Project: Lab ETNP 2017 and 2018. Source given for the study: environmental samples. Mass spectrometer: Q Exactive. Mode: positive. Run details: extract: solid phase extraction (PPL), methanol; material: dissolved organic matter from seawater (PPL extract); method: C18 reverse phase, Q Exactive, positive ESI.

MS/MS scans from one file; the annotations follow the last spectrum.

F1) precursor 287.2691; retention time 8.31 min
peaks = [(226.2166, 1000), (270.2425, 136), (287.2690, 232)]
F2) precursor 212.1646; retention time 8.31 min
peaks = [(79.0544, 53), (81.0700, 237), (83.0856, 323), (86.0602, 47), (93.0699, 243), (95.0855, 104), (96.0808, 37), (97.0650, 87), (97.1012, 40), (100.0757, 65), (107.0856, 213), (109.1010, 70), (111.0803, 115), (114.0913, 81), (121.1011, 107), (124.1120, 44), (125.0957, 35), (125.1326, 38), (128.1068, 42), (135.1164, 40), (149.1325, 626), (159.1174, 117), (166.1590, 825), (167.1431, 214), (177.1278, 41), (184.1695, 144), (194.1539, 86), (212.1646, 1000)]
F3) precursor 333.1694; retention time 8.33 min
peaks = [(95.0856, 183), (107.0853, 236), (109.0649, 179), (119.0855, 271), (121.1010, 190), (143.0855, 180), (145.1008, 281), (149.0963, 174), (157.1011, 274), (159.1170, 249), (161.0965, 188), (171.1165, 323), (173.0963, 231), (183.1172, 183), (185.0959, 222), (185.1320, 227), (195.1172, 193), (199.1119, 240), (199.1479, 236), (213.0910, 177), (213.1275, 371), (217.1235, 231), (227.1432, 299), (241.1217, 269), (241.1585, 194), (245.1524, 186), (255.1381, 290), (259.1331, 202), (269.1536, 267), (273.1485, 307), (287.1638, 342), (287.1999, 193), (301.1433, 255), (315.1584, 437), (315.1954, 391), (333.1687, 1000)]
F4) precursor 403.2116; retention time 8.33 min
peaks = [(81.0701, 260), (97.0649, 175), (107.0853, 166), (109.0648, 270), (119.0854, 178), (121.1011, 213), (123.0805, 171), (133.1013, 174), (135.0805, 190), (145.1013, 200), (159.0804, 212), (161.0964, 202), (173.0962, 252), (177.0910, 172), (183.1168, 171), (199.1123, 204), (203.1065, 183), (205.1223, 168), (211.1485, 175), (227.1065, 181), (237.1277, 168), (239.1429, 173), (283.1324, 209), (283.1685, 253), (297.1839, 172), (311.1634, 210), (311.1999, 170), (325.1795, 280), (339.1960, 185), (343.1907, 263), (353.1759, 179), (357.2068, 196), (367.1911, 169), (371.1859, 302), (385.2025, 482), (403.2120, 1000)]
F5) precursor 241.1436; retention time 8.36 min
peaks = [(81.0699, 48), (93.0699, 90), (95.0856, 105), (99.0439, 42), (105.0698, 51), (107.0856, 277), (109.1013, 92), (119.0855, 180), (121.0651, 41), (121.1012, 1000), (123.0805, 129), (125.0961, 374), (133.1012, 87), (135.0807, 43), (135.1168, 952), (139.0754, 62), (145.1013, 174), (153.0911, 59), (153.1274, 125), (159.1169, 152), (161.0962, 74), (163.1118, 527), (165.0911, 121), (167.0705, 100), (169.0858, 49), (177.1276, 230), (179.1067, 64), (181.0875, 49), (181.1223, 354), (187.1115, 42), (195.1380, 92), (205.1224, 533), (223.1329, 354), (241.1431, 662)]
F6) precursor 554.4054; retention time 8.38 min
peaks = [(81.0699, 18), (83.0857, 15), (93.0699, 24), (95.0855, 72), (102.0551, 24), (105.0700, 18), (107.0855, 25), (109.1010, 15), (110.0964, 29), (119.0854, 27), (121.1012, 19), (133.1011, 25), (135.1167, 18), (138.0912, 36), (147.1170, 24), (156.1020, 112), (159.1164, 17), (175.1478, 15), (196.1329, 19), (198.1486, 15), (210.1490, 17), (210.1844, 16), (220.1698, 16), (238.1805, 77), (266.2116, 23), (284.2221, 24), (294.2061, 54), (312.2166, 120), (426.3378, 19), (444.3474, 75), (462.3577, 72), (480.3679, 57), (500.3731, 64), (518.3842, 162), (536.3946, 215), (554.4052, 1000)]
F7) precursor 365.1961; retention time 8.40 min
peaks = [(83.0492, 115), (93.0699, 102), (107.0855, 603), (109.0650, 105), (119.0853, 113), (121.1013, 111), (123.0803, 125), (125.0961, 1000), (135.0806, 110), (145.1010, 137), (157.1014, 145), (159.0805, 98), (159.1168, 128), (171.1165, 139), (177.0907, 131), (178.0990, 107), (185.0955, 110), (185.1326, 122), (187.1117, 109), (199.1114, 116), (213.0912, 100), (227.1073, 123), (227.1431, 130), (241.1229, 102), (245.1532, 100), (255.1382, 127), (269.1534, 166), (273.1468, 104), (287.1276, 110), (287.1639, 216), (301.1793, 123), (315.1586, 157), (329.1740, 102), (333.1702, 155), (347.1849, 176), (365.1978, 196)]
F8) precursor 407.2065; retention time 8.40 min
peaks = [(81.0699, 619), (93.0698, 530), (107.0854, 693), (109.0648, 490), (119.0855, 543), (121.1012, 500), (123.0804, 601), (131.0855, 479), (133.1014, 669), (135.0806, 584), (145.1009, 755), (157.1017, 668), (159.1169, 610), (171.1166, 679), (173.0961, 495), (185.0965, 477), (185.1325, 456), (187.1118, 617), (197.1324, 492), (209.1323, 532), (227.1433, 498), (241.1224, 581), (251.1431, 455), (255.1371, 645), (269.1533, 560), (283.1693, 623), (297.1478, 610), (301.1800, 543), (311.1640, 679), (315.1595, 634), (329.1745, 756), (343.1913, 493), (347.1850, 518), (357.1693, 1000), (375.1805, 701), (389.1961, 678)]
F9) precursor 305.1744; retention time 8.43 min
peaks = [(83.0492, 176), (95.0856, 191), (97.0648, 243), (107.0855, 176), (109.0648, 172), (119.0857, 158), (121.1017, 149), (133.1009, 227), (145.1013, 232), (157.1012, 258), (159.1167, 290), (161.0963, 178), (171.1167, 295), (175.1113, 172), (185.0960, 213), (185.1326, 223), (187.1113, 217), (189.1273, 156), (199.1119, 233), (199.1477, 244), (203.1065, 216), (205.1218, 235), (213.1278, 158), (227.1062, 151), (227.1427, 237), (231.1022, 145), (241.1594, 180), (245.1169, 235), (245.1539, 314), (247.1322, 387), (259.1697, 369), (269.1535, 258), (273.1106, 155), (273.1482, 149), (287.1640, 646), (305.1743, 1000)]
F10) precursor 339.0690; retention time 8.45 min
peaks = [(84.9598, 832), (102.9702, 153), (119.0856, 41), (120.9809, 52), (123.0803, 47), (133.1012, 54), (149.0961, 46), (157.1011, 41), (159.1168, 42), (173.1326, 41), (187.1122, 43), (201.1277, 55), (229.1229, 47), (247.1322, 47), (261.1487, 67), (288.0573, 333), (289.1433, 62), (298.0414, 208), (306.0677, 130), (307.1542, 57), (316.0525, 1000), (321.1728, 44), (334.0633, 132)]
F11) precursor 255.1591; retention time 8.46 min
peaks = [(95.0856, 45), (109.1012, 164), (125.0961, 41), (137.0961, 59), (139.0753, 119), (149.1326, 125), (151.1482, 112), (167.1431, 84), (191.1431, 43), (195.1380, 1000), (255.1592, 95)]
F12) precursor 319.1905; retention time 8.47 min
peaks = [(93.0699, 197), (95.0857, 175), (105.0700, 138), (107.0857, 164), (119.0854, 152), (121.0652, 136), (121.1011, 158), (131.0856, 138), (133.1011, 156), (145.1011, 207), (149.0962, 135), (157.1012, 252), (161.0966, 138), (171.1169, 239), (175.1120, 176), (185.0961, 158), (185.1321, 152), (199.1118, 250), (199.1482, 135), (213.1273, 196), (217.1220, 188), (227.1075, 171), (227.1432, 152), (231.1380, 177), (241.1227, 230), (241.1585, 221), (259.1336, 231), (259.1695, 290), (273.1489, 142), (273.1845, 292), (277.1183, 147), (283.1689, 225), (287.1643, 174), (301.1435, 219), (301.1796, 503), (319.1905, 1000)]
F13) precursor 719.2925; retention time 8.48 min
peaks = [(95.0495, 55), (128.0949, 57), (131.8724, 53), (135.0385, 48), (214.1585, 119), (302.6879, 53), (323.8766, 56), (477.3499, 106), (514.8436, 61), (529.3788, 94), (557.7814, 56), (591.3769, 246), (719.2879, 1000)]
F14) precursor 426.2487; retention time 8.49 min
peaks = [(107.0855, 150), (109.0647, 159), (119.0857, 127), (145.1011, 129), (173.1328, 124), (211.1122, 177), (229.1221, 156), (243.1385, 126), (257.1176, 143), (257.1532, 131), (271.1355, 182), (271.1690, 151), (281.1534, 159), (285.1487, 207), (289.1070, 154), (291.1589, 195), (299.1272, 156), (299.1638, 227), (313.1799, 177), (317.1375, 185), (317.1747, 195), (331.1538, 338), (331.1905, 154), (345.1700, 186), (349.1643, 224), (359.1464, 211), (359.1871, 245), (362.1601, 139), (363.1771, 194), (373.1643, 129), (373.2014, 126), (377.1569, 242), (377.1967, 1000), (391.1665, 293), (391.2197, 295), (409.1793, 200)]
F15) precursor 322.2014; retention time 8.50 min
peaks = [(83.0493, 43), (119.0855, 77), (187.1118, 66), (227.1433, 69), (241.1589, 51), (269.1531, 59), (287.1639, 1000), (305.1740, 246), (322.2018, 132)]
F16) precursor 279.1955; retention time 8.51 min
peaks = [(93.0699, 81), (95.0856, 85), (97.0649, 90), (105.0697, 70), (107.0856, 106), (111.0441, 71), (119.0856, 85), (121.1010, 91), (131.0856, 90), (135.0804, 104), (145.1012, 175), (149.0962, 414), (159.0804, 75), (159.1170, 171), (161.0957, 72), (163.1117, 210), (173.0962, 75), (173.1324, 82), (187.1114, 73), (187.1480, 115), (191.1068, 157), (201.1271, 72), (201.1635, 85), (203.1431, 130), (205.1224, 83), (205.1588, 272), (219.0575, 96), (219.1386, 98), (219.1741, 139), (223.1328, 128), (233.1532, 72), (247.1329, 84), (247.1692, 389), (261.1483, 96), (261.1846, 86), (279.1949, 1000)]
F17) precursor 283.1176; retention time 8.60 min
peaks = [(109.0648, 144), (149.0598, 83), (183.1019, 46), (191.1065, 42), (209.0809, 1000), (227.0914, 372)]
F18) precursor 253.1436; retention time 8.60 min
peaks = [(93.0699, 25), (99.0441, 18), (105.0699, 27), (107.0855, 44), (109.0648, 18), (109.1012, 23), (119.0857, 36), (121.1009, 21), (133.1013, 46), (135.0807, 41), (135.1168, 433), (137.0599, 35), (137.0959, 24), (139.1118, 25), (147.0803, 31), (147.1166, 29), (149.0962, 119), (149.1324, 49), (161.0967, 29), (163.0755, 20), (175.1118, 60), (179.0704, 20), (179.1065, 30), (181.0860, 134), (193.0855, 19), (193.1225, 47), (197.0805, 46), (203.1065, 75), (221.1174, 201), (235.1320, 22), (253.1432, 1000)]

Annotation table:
F1 (287.2691): C16H35N2O2+; most likely C16H34N2O2 as [M+H]+. No structure assigned.
Possible structures for C16H34N2O2 [M+H]+ (probability): N-[2-(2-hydroxyethylamino)ethyl]dodecanamide, CCCCCCCCCCCC(=O)NCCNCCO: 23%; none of these: 77%
Fragment ions: 287.2690 C16H35N2O2+ precursor; 270.2425 C16H32NO2+ (NH3 lost); 226.2166 C14H28NO+ (C2H7NO lost)
F2 (212.1646): Ion formula C12H22NO2+; adduct and structure open.
Fragment ions: 212.1646 C12H22NO2+ precursor; 194.1539 C12H20NO+ (H2O lost); 184.1695 C11H22NO+ (CO lost); 177.1278 C12H17O+ (H2O + NH3 lost); 167.1431 C11H19O+ (CH3NO lost); 166.1590 C11H20N+ (CH2O2 lost); 159.1174 C12H15+ (2 H2O + NH3 lost); 149.1325 C11H17+ (CH5NO2 lost); 135.1164 C10H15+ (C2H7NO2 lost); 128.1068 C7H14NO+ (C5H8O lost); 125.1326 C9H17+ (C3H5NO2 lost); 125.0957 C8H13O+ (C4H9NO lost); 124.1120 C8H14N+ (C4H8O2 lost); 121.1011 C9H13+ (C3H9NO2 lost); 114.0913 C6H12NO+ (C6H10O lost); 111.0803 C7H11O+ (C5H11NO lost); 109.1010 C8H13+ (C4H9NO2 lost); 107.0856 C8H11+ (C4H11NO2 lost); 100.0757 C5H10NO+ (C7H12O lost); 97.1012 C7H13+ (C5H9NO2 lost); 97.0650 C6H9O+ (C6H13NO lost); 96.0808 C6H10N+ (C6H12O2 lost); 95.0855 C7H11+ (C5H11NO2 lost); 93.0699 C7H9+ (C5H13NO2 lost); 86.0602 C4H8NO+ (C8H14O lost); 83.0856 C6H11+ (C6H11NO2 lost); 81.0700 C6H9+ (C6H13NO2 lost); 79.0544 C6H7+ (C6H15NO2 lost)
F3 (333.1694): Ion formula C19H25O5+; adduct and structure open.
Fragment ions: 333.1687 C19H25O5+ precursor; 315.1584 C19H23O4+ (H2O lost); 301.1433 C18H21O4+ (CH4O lost); 287.1638 C18H23O3+ (CH2O2 lost); 273.1485 C17H21O3+ (C2H4O2 lost); 269.1536 C18H21O2+ (CH2O2 + H2O lost); 259.1331 C16H19O3+ (C3H6O2 lost); 255.1381 C17H19O2+ (C2H6O3 lost); 241.1585 C17H21O+ (C2H4O4 lost); 241.1217 C16H17O2+ (C3H8O3 lost); 227.1432 C16H19O+ (C3H6O4 lost); 213.1275 C15H17O+ (C4H8O4 lost); 213.0910 C14H13O2+ (C5H12O3 lost); 199.1479 C15H19+ (C4H6O5 lost); 199.1119 C14H15O+ (C5H10O4 lost); 195.1172 C15H15+ (C4H10O5 lost); 185.1320 C14H17+ (C5H8O5 lost); 185.0959 C13H13O+ (C6H12O4 lost); 183.1172 C14H15+ (C5H10O5 lost); 173.0963 C12H13O+ (C7H12O4 lost); 171.1165 C13H15+ (C6H10O5 lost); 161.0965 C11H13O+ (C8H12O4 lost); 159.1170 C12H15+ (C7H10O5 lost); 157.1011 C12H13+ (C7H12O5 lost); 149.0963 C10H13O+ (C9H12O4 lost); 145.1008 C11H13+ (C8H12O5 lost); 143.0855 C11H11+ (C8H14O5 lost); 121.1010 C9H13+; 119.0855 C9H11+; 109.0649 C7H9O+; 107.0853 C8H11+; 95.0856 C7H11+
F4 (403.2116): Ion formula C23H31O6+; adduct and structure open.
Fragment ions: 403.2120 C23H31O6+ precursor; 385.2025 C23H29O5+ (H2O lost); 371.1859 C22H27O5+ (CH4O lost); 367.1911 C23H27O4+ (2 H2O lost); 357.2068 C22H29O4+ (CH2O2 lost); 353.1759 C22H25O4+ (CH6O2 lost); 343.1907 C21H27O4+ (C2H4O2 lost); 339.1960 C22H27O3+ (CH2O2 + H2O lost); 325.1795 C21H25O3+ (C2H6O3 lost); 311.1999 C21H27O2+ (C2H4O4 lost); 311.1634 C20H23O3+ (C3H8O3 lost); 297.1839 C20H25O2+ (C3H6O4 lost); 283.1685 C19H23O2+ (C4H8O4 lost); 283.1324 C18H19O3+ (C5H12O3 lost); 239.1429 C17H19O+ (C6H12O5 lost); 237.1277 C17H17O+ (C6H14O5 lost); 227.1065 C15H15O2+ (C8H16O4 lost); 211.1485 C16H19+ (C7H12O6 lost); 205.1223 C13H17O2+ (C10H14O4 lost); 203.1065 C13H15O2+; 199.1123 C14H15O+; 183.1168 C14H15+; 177.0910 C11H13O2+; 173.0962 C12H13O+; 161.0964 C11H13O+; 159.0804 C11H11O+; 145.1013 C11H13+; 135.0805 C9H11O+; 133.1013 C10H13+; 123.0805 C8H11O+; 121.1011 C9H13+; 119.0854 C9H11+; 109.0648 C7H9O+; 107.0853 C8H11+; 97.0649 C6H9O+; 81.0701 C6H9+
F5 (241.1436): C13H21O4+; most likely C13H20O4 as [M+H]+. No structure assigned.
Fragment ions: 241.1431 C13H21O4+ precursor; 223.1329 C13H19O3+ (H2O lost); 205.1224 C13H17O2+ (2 H2O lost); 195.1380 C12H19O2+ (CH2O2 lost); 187.1115 C13H15O+ (3 H2O lost); 181.1223 C11H17O2+ (C2H4O2 lost); 179.1067 C11H15O2+ (C2H6O2 lost); 177.1276 C12H17O+ (CH2O2 + H2O lost); 169.0858 C9H13O3+ (C4H8O lost); 167.0705 C9H11O3+ (C4H10O lost); 165.0911 C10H13O2+ (C3H8O2 lost); 163.1118 C11H15O+ (C2H6O3 lost); 161.0962 C11H13O+ (C2H8O3 lost); 159.1169 C12H15+ (CH6O4 lost); 153.1274 C10H17O+ (C3H4O3 lost); 153.0911 C9H13O2+ (C4H8O2 lost); 145.1013 C11H13+ (C2H8O4 lost); 139.0754 C8H11O2+ (C5H10O2 lost); 135.1168 C10H15+ (C3H6O4 lost); 135.0807 C9H11O+ (C4H10O3 lost); 133.1012 C10H13+ (C3H8O4 lost); 125.0961 C8H13O+ (C5H8O3 lost); 123.0805 C8H11O+ (C5H10O3 lost); 121.1012 C9H13+ (C4H8O4 lost); 121.0651 C8H9O+ (C5H12O3 lost); 119.0855 C9H11+ (C4H10O4 lost); 109.1013 C8H13+ (C5H8O4 lost); 107.0856 C8H11+ (C5H10O4 lost); 105.0698 C8H9+ (C5H12O4 lost); 99.0439 C5H7O2+ (C8H14O2 lost); 95.0856 C7H11+ (C6H10O4 lost); 93.0699 C7H9+ (C6H12O4 lost); 81.0699 C6H9+ (C7H12O4 lost)
F6 (554.4054): C31H56NO7+; most likely C31H55NO7 as [M+H]+. No structure assigned.
Fragment ions: 554.4052 C31H56NO7+ precursor; 536.3946 C31H54NO6+ (H2O lost); 518.3842 C31H52NO5+ (2 H2O lost); 500.3731 C31H50NO4+ (3 H2O lost); 480.3679 C28H50NO5+ (C3H6O2 lost); 462.3577 C28H48NO4+ (C3H8O3 lost); 444.3474 C28H46NO3+ (C3H10O4 lost); 426.3378 C28H44NO2+ (C3H12O5 lost); 312.2166 C17H30NO4+; 294.2061 C17H28NO3+; 284.2221 C16H30NO3+; 266.2116 C16H28NO2+; 238.1805 C14H24NO2+; 220.1698 C14H22NO+; 210.1844 C13H24NO+; 210.1490 C12H20NO2+; 198.1486 C11H20NO2+; 196.1329 C11H18NO2+; 175.1478 C13H19+; 159.1164 C12H15+; 156.1020 C8H14NO2+; 147.1170 C11H15+; 138.0912 C8H12NO+; 135.1167 C10H15+; 133.1011 C10H13+; 121.1012 C9H13+; 119.0854 C9H11+; 110.0964 C7H12N+; 109.1010 C8H13+; 107.0855 C8H11+; 105.0700 C8H9+; 102.0551 C4H8NO2+; 95.0855 C7H11+; 93.0699 C7H9+; 83.0857 C6H11+; 81.0699 C6H9+
F7 (365.1961): C20H29O6+; most likely C20H28O6 as [M+H]+. No structure assigned.
Fragment ions: 365.1978 C20H29O6+ precursor; 347.1849 C20H27O5+ (H2O lost); 333.1702 C19H25O5+ (CH4O lost); 329.1740 C20H25O4+ (2 H2O lost); 315.1586 C19H23O4+ (CH6O2 lost); 301.1793 C19H25O3+ (CH2O2 + H2O lost); 287.1639 C18H23O3+ (C2H6O3 lost); 287.1276 C17H19O4+ (C3H10O2 lost); 269.1534 C18H21O2+ (C2H8O4 lost); 255.1382 C17H19O2+ (C3H10O4 lost); 245.1532 C16H21O2+ (C4H8O4 lost); 227.1431 C16H19O+ (C4H10O5 lost); 199.1114 C14H15O+ (C6H14O5 lost); 187.1117 C13H15O+ (C7H14O5 lost); 185.1326 C14H17+ (C6H12O6 lost); 185.0955 C13H13O+ (C7H16O5 lost); 178.0990 C11H14O2+•; 177.0907 C11H13O2+ (C9H16O4 lost); 171.1165 C13H15+ (C7H14O6 lost); 159.1168 C12H15+; 159.0805 C11H11O+; 157.1014 C12H13+; 145.1010 C11H13+; 135.0806 C9H11O+; 125.0961 C8H13O+; 123.0803 C8H11O+; 121.1013 C9H13+; 119.0853 C9H11+; 109.0650 C7H9O+; 107.0855 C8H11+; 93.0699 C7H9+; 83.0492 C5H7O+
F8 (407.2065): No confident match or formula.
F9 (305.1744): Ion formula C18H25O4+; adduct and structure open.
Fragment ions: 305.1743 C18H25O4+ precursor; 287.1640 C18H23O3+ (H2O lost); 273.1482 C17H21O3+ (CH4O lost); 269.1535 C18H21O2+ (2 H2O lost); 259.1697 C17H23O2+ (CH2O2 lost); 247.1322 C15H19O3+ (C3H6O lost); 245.1539 C16H21O2+ (C2H4O2 lost); 245.1169 C15H17O3+ (C3H8O lost); 241.1594 C17H21O+ (CH2O2 + H2O lost); 231.1022 C14H15O3+ (C4H10O lost); 227.1427 C16H19O+ (C2H6O3 lost); 227.1062 C15H15O2+ (C3H10O2 lost); 213.1278 C15H17O+ (C3H8O3 lost); 205.1218 C13H17O2+ (C5H8O2 lost); 203.1065 C13H15O2+ (C5H10O2 lost); 199.1477 C15H19+ (C3H6O4 lost); 199.1119 C14H15O+ (C4H10O3 lost); 189.1273 C13H17O+ (C5H8O3 lost); 187.1113 C13H15O+ (C5H10O3 lost); 185.1326 C14H17+ (C4H8O4 lost); 185.0960 C13H13O+ (C5H12O3 lost); 175.1113 C12H15O+ (C6H10O3 lost); 171.1167 C13H15+ (C5H10O4 lost); 161.0963 C11H13O+ (C7H12O3 lost); 159.1167 C12H15+ (C6H10O4 lost); 157.1012 C12H13+ (C6H12O4 lost); 145.1013 C11H13+ (C7H12O4 lost); 133.1009 C10H13+ (C8H12O4 lost); 121.1017 C9H13+ (C9H12O4 lost); 119.0857 C9H11+ (C9H14O4 lost); 109.0648 C7H9O+ (C11H16O3 lost); 107.0855 C8H11+ (C10H14O4 lost); 97.0648 C6H9O+; 95.0856 C7H11+; 83.0492 C5H7O+
F10 (339.0690): Unassigned.
F11 (255.1591): Ion formula C14H23O4+; adduct and structure open.
Fragment ions: 255.1592 C14H23O4+ precursor; 195.1380 C12H19O2+ (C2H4O2 lost); 191.1431 C13H19O+ (CH2O2 + H2O lost); 167.1431 C11H19O+ (C3H4O3 lost); 151.1482 C11H19+ (C3H4O4 lost); 149.1326 C11H17+ (C3H6O4 lost); 139.0753 C8H11O2+ (C6H12O2 lost); 137.0961 C9H13O+ (C5H10O3 lost); 125.0961 C8H13O+ (C6H10O3 lost); 109.1012 C8H13+ (C6H10O4 lost); 95.0856 C7H11+ (C7H12O4 lost)
F12 (319.1905): Ion formula C19H27O4+; adduct and structure open.
Fragment ions: 319.1905 C19H27O4+ precursor; 301.1796 C19H25O3+ (H2O lost); 287.1643 C18H23O3+ (CH4O lost); 283.1689 C19H23O2+ (2 H2O lost); 273.1845 C18H25O2+ (CH2O2 lost); 273.1489 C17H21O3+ (C2H6O lost); 259.1695 C17H23O2+ (C2H4O2 lost); 259.1336 C16H19O3+ (C3H8O lost); 241.1585 C17H21O+ (C2H6O3 lost); 241.1227 C16H17O2+ (C3H10O2 lost); 231.1380 C15H19O2+ (C4H8O2 lost); 227.1432 C16H19O+ (C3H8O3 lost); 217.1220 C14H17O2+ (C5H10O2 lost); 213.1273 C15H17O+ (C4H10O3 lost); 199.1482 C15H19+ (C4H8O4 lost); 199.1118 C14H15O+ (C5H12O3 lost); 185.1321 C14H17+ (C5H10O4 lost); 185.0961 C13H13O+ (C6H14O3 lost); 175.1120 C12H15O+ (C7H12O3 lost); 171.1169 C13H15+ (C6H12O4 lost); 161.0966 C11H13O+ (C8H14O3 lost); 157.1012 C12H13+ (C7H14O4 lost); 149.0962 C10H13O+ (C9H14O3 lost); 145.1011 C11H13+ (C8H14O4 lost); 133.1011 C10H13+ (C9H14O4 lost); 131.0856 C10H11+ (C9H16O4 lost); 121.1011 C9H13+ (C10H14O4 lost); 121.0652 C8H9O+ (C11H18O3 lost); 119.0854 C9H11+; 107.0857 C8H11+; 105.0700 C8H9+; 95.0857 C7H11+; 93.0699 C7H9+
F13 (719.2925): Unassigned.
F14 (426.2487): C22H36NO7+; most likely C22H32O7 as [M+NH4]+. No structure assigned.
Fragment ions: 377.1967 C21H29O6+ (CH7NO lost); 373.2014 C22H29O5+ (2 H2O + NH3 lost); 349.1643 C19H25O6+ (C3H11NO lost); 345.1700 C20H25O5+ (C2H11NO2 lost); 331.1905 C20H27O4+ (C2H9NO3 lost); 331.1538 C19H23O5+ (C3H13NO2 lost); 317.1747 C19H25O4+ (C3H11NO3 lost); 313.1799 C20H25O3+ (C2H11NO4 lost); 299.1638 C19H23O3+ (C3H13NO4 lost); 291.1589 C17H23O4+ (C5H13NO3 lost); 281.1534 C19H21O2+ (C3H15NO5 lost); 229.1221 C15H17O2+ (C7H19NO5 lost); 211.1122 C15H15O+; 173.1328 C13H17+; 145.1011 C11H13+; 119.0857 C9H11+; 109.0647 C7H9O+; 107.0855 C8H11+
F15 (322.2014): C18H28NO4+; most likely C18H24O4 as [M+NH4]+. No structure assigned.
Possible structures for C18H24O4 [M+NH4]+ (probability): CC1=CC(=O)C(C)(CCC(=O)O)C2C3CC4CC12CC4(C)O3: 14%; CC(C=CC1(O)C(C)=C(C2CC2)C(=O)CC1(C)C)=CC(=O)O: 13%; C=CCC1=C(C)C(O)(C=CC(C)=CC(=O)O)C(C)(C)CC1=O: 6%; CC12CCC34CC3(CC(=O)O)C(=O)CCC4C1(C)CCC2=O: 6%; none of these: 61%
Fragment ions: 322.2018 C18H28NO4+ precursor; 305.1740 C18H25O4+ (NH3 lost); 287.1639 C18H23O3+ (H2O + NH3 lost); 269.1531 C18H21O2+ (2 H2O + NH3 lost); 241.1589 C17H21O+ (CH7NO3 lost); 227.1433 C16H19O+ (C2H9NO3 lost); 187.1118 C13H15O+ (C5H13NO3 lost); 119.0855 C9H11+; 83.0493 C5H7O+
F16 (279.1955): Ion formula C17H27O3+; adduct and structure open.
Fragment ions: 279.1949 C17H27O3+ precursor; 261.1846 C17H25O2+ (H2O lost); 247.1692 C16H23O2+ (CH4O lost); 233.1532 C15H21O2+ (C2H6O lost); 223.1328 C13H19O3+ (C4H8 lost); 219.1741 C15H23O+ (C2H4O2 lost); 219.1386 C14H19O2+ (C3H8O lost); 205.1588 C14H21O+ (C3H6O2 lost); 205.1224 C13H17O2+ (C4H10O lost); 203.1431 C14H19O+ (C3H8O2 lost); 201.1635 C15H21+ (C2H6O3 lost); 201.1271 C14H17O+ (C3H10O2 lost); 191.1068 C12H15O2+ (C5H12O lost); 187.1480 C14H19+ (C3H8O3 lost); 173.1324 C13H17+ (C4H10O3 lost); 163.1117 C11H15O+ (C6H12O2 lost); 161.0957 C11H13O+ (C6H14O2 lost); 159.1170 C12H15+ (C5H12O3 lost); 149.0962 C10H13O+ (C7H14O2 lost); 145.1012 C11H13+ (C6H14O3 lost); 135.0804 C9H11O+ (C8H16O2 lost); 131.0856 C10H11+ (C7H16O3 lost); 121.1010 C9H13+ (C8H14O3 lost); 119.0856 C9H11+ (C8H16O3 lost); 111.0441 C6H7O2+ (C11H20O lost); 107.0856 C8H11+ (C9H16O3 lost); 105.0697 C8H9+ (C9H18O3 lost); 97.0649 C6H9O+ (C11H18O2 lost); 95.0856 C7H11+ (C10H16O3 lost); 93.0699 C7H9+ (C10H18O3 lost)
F17 (283.1176): C14H19O6+; most likely C14H18O6 as [M+H]+. No structure assigned.
Fragment ions: 227.0914 C11H15O5+ (C3H4O lost); 209.0809 C11H13O4+ (C3H6O2 lost); 191.1065 C12H15O2+ (C2H4O4 lost); 183.1019 C10H15O3+ (C4H4O3 lost); 149.0598 C9H9O2+ (C5H10O4 lost); 109.0648 C7H9O+ (C7H10O5 lost)
F18 (253.1436): C14H21O4+; most likely C14H20O4 as [M+H]+. No structure assigned.
Fragment ions: 253.1432 C14H21O4+ precursor; 235.1320 C14H19O3+ (H2O lost); 221.1174 C13H17O3+ (CH4O lost); 203.1065 C13H15O2+ (CH6O2 lost); 197.0805 C10H13O4+ (C4H8 lost); 193.1225 C12H17O2+ (C2H4O2 lost); 193.0855 C11H13O3+ (C3H8O lost); 181.0860 C10H13O3+ (C4H8O lost); 179.1065 C11H15O2+ (C3H6O2 lost); 179.0704 C10H11O3+ (C4H10O lost); 175.1118 C12H15O+ (C2H6O3 lost); 163.0755 C10H11O2+ (C4H10O2 lost); 161.0967 C11H13O+ (C3H8O3 lost); 149.1324 C11H17+ (C3H4O4 lost); 149.0962 C10H13O+ (C4H8O3 lost); 147.1166 C11H15+ (C3H6O4 lost); 147.0803 C10H11O+ (C4H10O3 lost); 139.1118 C9H15O+ (C5H6O3 lost); 137.0959 C9H13O+ (C5H8O3 lost); 137.0599 C8H9O2+ (C6H12O2 lost); 135.1168 C10H15+ (C4H6O4 lost); 135.0807 C9H11O+ (C5H10O3 lost); 133.1013 C10H13+ (C4H8O4 lost); 121.1009 C9H13+ (C5H8O4 lost); 119.0857 C9H11+ (C5H10O4 lost); 109.1012 C8H13+ (C6H8O4 lost); 109.0648 C7H9O+ (C7H12O3 lost); 107.0855 C8H11+ (C6H10O4 lost); 105.0699 C8H9+ (C6H12O4 lost); 99.0441 C5H7O2+ (C9H14O2 lost); 93.0699 C7H9+ (C7H12O4 lost)
